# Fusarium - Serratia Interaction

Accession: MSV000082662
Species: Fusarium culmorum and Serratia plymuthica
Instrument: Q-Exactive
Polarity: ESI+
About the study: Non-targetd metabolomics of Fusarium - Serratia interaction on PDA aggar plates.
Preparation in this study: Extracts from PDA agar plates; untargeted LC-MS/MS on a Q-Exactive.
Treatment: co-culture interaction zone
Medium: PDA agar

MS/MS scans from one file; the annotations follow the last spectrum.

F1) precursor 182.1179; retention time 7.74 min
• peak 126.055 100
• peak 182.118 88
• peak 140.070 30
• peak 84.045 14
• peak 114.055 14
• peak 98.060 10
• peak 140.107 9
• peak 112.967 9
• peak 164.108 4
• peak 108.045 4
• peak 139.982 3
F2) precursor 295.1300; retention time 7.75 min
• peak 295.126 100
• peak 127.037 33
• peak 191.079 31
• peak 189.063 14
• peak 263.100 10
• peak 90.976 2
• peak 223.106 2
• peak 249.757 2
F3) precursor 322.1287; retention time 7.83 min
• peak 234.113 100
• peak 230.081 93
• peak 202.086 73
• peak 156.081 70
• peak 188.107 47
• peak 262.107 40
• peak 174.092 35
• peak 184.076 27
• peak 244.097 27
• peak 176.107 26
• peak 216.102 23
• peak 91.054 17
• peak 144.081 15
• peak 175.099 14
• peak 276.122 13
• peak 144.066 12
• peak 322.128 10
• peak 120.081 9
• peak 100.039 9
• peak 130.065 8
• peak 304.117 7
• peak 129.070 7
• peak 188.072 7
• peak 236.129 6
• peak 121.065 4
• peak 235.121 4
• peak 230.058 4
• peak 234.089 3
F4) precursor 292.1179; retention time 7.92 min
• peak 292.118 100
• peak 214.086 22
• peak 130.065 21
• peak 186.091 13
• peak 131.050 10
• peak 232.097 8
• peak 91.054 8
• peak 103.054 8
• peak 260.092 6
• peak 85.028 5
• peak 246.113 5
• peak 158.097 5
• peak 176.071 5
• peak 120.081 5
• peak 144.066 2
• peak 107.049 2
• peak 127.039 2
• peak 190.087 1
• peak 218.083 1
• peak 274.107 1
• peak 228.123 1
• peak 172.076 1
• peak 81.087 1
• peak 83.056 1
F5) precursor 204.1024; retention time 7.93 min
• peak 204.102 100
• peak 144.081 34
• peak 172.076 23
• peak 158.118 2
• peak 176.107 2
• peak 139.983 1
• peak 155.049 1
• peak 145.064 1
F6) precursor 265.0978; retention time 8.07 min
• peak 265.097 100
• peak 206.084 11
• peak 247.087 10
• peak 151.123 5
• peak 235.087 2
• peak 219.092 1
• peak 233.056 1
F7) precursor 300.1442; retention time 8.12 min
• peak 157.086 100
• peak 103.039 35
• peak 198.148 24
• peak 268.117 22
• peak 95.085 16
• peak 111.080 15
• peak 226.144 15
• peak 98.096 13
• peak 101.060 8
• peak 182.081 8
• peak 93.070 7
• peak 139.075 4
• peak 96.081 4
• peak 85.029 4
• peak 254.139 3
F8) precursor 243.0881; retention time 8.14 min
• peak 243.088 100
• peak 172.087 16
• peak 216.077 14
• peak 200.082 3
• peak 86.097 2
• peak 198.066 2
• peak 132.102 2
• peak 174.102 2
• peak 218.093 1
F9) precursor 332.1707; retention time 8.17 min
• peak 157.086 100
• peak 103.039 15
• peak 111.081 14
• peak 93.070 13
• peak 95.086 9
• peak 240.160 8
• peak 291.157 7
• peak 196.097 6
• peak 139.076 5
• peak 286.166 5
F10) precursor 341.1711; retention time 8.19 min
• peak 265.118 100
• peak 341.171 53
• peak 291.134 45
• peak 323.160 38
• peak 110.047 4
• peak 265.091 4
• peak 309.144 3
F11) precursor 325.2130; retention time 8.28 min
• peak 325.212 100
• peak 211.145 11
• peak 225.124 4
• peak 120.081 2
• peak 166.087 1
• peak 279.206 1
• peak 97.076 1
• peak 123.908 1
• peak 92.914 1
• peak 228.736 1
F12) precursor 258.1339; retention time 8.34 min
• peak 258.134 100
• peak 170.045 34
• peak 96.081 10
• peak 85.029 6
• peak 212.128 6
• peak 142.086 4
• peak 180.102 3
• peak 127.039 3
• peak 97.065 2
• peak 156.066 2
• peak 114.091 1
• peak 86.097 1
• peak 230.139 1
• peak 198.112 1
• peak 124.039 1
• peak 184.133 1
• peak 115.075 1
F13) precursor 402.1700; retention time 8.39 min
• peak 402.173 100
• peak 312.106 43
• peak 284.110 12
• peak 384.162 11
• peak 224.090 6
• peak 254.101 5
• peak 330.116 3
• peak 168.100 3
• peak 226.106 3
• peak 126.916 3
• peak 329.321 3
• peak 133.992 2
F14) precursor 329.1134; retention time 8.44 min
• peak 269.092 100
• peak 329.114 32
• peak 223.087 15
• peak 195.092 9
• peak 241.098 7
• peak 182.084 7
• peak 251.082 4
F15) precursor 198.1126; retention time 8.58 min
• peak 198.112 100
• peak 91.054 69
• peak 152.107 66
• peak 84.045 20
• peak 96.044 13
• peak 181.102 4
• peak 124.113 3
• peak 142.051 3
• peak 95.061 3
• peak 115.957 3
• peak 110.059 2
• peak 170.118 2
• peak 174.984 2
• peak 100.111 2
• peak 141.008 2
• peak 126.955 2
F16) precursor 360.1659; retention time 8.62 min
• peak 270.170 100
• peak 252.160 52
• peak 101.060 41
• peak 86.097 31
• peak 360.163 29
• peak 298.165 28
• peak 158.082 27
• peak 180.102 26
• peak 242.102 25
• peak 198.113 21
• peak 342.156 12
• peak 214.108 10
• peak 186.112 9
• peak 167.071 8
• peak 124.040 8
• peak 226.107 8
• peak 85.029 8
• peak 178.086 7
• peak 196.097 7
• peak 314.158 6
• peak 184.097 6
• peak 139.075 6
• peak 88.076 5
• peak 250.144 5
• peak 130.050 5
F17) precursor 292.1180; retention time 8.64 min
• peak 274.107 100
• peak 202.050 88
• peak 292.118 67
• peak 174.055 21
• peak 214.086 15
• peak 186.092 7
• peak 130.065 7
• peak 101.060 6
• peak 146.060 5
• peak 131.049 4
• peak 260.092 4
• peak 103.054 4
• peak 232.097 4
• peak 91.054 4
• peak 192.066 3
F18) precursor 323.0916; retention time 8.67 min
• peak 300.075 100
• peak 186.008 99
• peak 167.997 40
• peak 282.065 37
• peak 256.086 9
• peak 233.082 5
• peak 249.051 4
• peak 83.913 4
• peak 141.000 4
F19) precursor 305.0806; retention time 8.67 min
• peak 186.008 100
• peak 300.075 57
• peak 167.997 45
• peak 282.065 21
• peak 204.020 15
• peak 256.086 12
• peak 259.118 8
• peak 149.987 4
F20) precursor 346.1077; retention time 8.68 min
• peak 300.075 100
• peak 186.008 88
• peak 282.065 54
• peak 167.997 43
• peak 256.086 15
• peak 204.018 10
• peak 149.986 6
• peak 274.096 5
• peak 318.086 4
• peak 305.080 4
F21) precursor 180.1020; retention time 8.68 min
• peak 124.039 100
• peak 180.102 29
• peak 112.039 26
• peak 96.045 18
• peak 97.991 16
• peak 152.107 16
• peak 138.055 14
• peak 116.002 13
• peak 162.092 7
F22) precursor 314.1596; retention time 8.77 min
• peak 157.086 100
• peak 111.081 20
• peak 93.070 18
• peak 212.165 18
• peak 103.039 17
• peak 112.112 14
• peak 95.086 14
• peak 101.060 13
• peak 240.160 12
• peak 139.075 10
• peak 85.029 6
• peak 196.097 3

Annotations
F1 (182.1179): Likely formula C10H15NO2 ([M+H]+, ion C10H16NO2+).
Assigned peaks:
- 84.045 C4H6NO+
- 98.060 C5H8NO+
- 114.055 C5H8NO2+
- 126.055 C6H8NO2+
- 140.070 C7H10NO2+
- 140.107 C8H14NO+
- 164.108 C10H14NO+
- 182.118 C10H16NO2+ (precursor)
F2 (295.1300): No annotation.
F3 (322.1287): Likely formula C16H19NO6 ([M+H]+, ion C16H20NO6+). Likely class: Carboxylic acids and derivatives.
Assigned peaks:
- 91.054 C7H7+
- 100.039 C4H6NO2+
- 120.081 C8H10N+
- 121.065 C8H9O+
- 129.070 C10H9+
- 130.065 C9H8N+
- 144.066 C6H10NO3+
- 144.081 C10H10N+
- 156.081 C11H10N+
- 174.092 C11H12NO+
- 175.099 C11H13NO+•
- 176.107 C11H14NO+
- 184.076 C12H10NO+
- 188.072 C11H10NO2+
- 188.107 C12H14NO+
- 202.086 C12H12NO2+
- 216.102 C13H14NO2+
- 230.081 C13H12NO3+
- 234.113 C13H16NO3+
- 236.129 C13H18NO3+
- 244.097 C14H14NO3+
- 262.107 C14H16NO4+
- 276.122 C15H18NO4+
- 304.117 C16H18NO5+
- 322.128 C16H20NO6+ (precursor)
F4 (292.1179): The ion is C15H18NO5+. Likely class: Carboxylic acids and derivatives.
Assigned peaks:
- 85.028 C4H5O2+
- 91.054 C7H7+
- 103.054 C8H7+
- 107.049 C7H7O+
- 120.081 C8H10N+
- 127.039 C6H7O3+
- 130.065 C9H8N+
- 131.050 C9H7O+
- 144.066 C6H10NO3+
- 158.097 C11H12N+
- 172.076 C11H10NO+
- 176.071 C10H10NO2+
- 186.091 C12H12NO+
- 190.087 C11H12NO2+
- 214.086 C13H12NO2+
- 232.097 C13H14NO3+
- 246.113 C14H16NO3+
- 260.092 C14H14NO4+
- 274.107 C15H16NO4+
- 292.118 C15H18NO5+ (precursor)
F5 (204.1024): The ion is C12H14NO2+.
Assigned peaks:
- 144.081 C10H10N+
- 172.076 C11H10NO+
- 176.107 C11H14NO+
- 204.102 C12H14NO2+ (precursor)
F6 (265.0978): Likely formula C16H12N2O2 ([M+H]+, ion C16H13N2O2+).
Assigned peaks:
- 206.084 C14H10N2+•
- 219.092 C15H11N2+
- 235.087 C15H11N2O+
- 247.087 C16H11N2O+
- 265.097 C16H13N2O2+ (precursor)
Possible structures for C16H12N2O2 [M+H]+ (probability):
- [2-(9H-pyrido[3,4-b]indol-1-yl)furan-3-yl]methanol, OCc1ccoc1-c1nccc2c1[nH]c1ccccc12 (0.22)
- Perlolyrine, OCc1ccc(-c2nccc3c2[nH]c2ccccc23)o1 (0.22)
- OCc1ccc(-c2nccc3[nH]c4ccccc4c23)o1 (0.06)
- other (0.50)
F7 (300.1442): The ion is C14H22NO6+.
Assigned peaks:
- 93.070 C7H9+
- 95.085 C7H11+
- 96.081 C6H10N+
- 98.096 C6H12N+
- 101.060 C5H9O2+
- 103.039 C4H7O3+
- 111.080 C7H11O+
- 139.075 C8H11O2+
- 157.086 C8H13O3+
- 182.081 C9H12NO3+
- 198.148 C11H20NO2+
- 226.144 C12H20NO3+
- 268.117 C13H18NO5+
F8 (243.0881): lumichrome, Cc1cc2nc3[nH]c(=O)[nH]c(=O)c3nc2cc1C; C12H10N4O2, [M+H]+. No standard was run. Likely class: Pteridines and derivatives.
Assigned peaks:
- 172.087 C10H10N3+
- 198.066 C11H8N3O+
- 200.082 C11H10N3O+
- 216.077 C11H10N3O2+
- 243.088 C12H11N4O2+ (precursor)
Possible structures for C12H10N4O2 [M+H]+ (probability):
- lumichrome, Cc1cc2nc3[nH]c(=O)[nH]c(=O)c3nc2cc1C (0.95)
- other (0.05)
F9 (332.1707): The ion is C15H26NO7+.
Assigned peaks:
- 93.070 C7H9+
- 95.086 C7H11+
- 103.039 C4H7O3+
- 111.081 C7H11O+
- 139.076 C8H11O2+
- 157.086 C8H13O3+
- 196.097 C10H14NO3+
- 240.160 C13H22NO3+
- 286.166 C14H24NO5+
F10 (341.1711): Likely formula C16H24N2O6 ([M+H]+, ion C16H25N2O6+).
Assigned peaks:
- 265.118 C13H17N2O4+
- 291.134 C15H19N2O4+
- 323.160 C16H23N2O5+
- 341.171 C16H25N2O6+ (precursor)
F11 (325.2130): Likely formula C17H28N2O4 ([M+H]+, ion C17H29N2O4+).
Assigned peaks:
- 97.076 C5H9N2+
- 120.081 C8H10N+
- 166.087 C9H12NO2+
- 211.145 C11H19N2O2+
- 225.124 C11H17N2O3+
- 279.206 C16H27N2O2+
- 325.212 C17H29N2O4+ (precursor)
F12 (258.1339): The ion is C12H20NO5+.
Assigned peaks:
- 85.029 C4H5O2+
- 86.097 C5H12N+
- 96.081 C6H10N+
- 97.065 C6H9O+
- 114.091 C6H12NO+
- 124.039 C6H6NO2+
- 127.039 C6H7O3+
- 142.086 C7H12NO2+
- 156.066 C7H10NO3+
- 170.045 C7H8NO4+
- 180.102 C10H14NO2+
- 198.112 C10H16NO3+
- 212.128 C11H18NO3+
- 230.139 C11H20NO4+
- 258.134 C12H20NO5+ (precursor)
F13 (402.1700): Not annotated.
F14 (329.1134): The ion is C17H17N2O5+.
Assigned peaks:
- 195.092 C13H11N2+
- 223.087 C14H11N2O+
- 241.098 C14H13N2O2+
- 269.092 C15H13N2O3+
- 329.114 C17H17N2O5+ (precursor)
F15 (198.1126): The ion is C10H16NO3+. Likely class: Carboxylic acids and derivatives. Possibly formed in the source.
Assigned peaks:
- 84.045 C4H6NO+
- 91.054 C7H7+
- 96.044 C5H6NO+
- 124.113 C8H14N+
- 142.051 C6H8NO3+
- 152.107 C9H14NO+
- 198.112 C10H16NO3+ (precursor)
F16 (360.1659): The ion is C16H26NO8+.
Assigned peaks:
- 85.029 C4H5O2+
- 86.097 C5H12N+
- 88.076 C4H10NO+
- 101.060 C5H9O2+
- 124.040 C6H6NO2+
- 130.050 C5H8NO3+
- 139.075 C8H11O2+
- 158.082 C7H12NO3+
- 167.071 C9H11O3+
- 178.086 C10H12NO2+
- 180.102 C10H14NO2+
- 184.097 C9H14NO3+
- 186.112 C9H16NO3+
- 196.097 C10H14NO3+
- 198.113 C10H16NO3+
- 214.108 C10H16NO4+
- 226.107 C11H16NO4+
- 242.102 C11H16NO5+
- 250.144 C14H20NO3+
- 252.160 C14H22NO3+
- 270.170 C14H24NO4+
- 298.165 C15H24NO5+
- 314.158 C15H24NO6+
- 342.156 C16H24NO7+
- 360.163 C16H26NO8+ (precursor)
F17 (292.1180): Likely formula C15H17NO5 ([M+H]+, ion C15H18NO5+).
Assigned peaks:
- 101.060 C5H9O2+
- 103.054 C8H7+
- 130.065 C9H8N+
- 131.049 C9H7O+
- 146.060 C9H8NO+
- 174.055 C10H8NO2+
- 186.092 C12H12NO+
- 202.050 C11H8NO3+
- 214.086 C13H12NO2+
- 260.092 C14H14NO4+
- 274.107 C15H16NO4+
- 292.118 C15H18NO5+ (precursor)
F18 (323.0916): No confident match or formula.
F19 (305.0806): Not annotated.
F20 (346.1077): No annotation.
F21 (180.1020): The ion is C10H14NO2+. Possibly formed in the source.
Assigned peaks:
- 96.045 C5H6NO+
- 112.039 C5H6NO2+
- 124.039 C6H6NO2+
- 138.055 C7H8NO2+
- 152.107 C9H14NO+
- 162.092 C10H12NO+
- 180.102 C10H14NO2+ (precursor)
F22 (314.1596): The ion is C15H24NO6+.
Assigned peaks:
- 85.029 C4H5O2+
- 93.070 C7H9+
- 95.086 C7H11+
- 101.060 C5H9O2+
- 103.039 C4H7O3+
- 111.081 C7H11O+
- 112.112 C7H14N+
- 139.075 C8H11O2+
- 157.086 C8H13O3+
- 212.165 C12H22NO2+
- 240.160 C13H22NO3+
